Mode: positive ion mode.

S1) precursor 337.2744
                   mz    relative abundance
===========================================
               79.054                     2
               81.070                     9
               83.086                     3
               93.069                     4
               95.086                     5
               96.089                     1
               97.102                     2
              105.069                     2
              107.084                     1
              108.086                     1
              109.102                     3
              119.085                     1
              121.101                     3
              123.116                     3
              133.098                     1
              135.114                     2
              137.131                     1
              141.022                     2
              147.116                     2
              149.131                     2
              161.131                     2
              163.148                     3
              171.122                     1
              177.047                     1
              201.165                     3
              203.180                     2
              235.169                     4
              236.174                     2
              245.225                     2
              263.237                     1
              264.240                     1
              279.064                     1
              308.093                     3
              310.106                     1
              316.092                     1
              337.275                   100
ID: Composition C21H37O3+; not identified further. Estimated probability 0.99. Retention 8.0 min.
Structure candidates for C21H36O3 [M+H]+, most likely first: Pregnanetriol, CC(O)C1(O)CCC2C3CCC4CC(O)CCC4(C)C3CCC21C 0.25; oxiran-2-ylmethyl (9Z,12Z)-octadeca-9,12-dienoate, CCCCCC=CCC=CCCCCCCCC(=O)OCC1CO1 0.11; [(E)-1-hydroxyprop-1-enyl] (9Z,12Z)-octadeca-9,12-dienoate, CC=C(O)OC(=O)CCCCCCCC=CCC=CCCCCC 0.05; something else 0.59

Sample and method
Source: Citrus sinensis
Acquired on: maXis 4G
Preparation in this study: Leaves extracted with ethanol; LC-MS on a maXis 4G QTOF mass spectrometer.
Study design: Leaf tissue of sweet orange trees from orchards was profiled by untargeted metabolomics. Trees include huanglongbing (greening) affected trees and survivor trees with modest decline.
Method: maXis 4G LC-MS
Extract: ethanol
Material: leaf
Study: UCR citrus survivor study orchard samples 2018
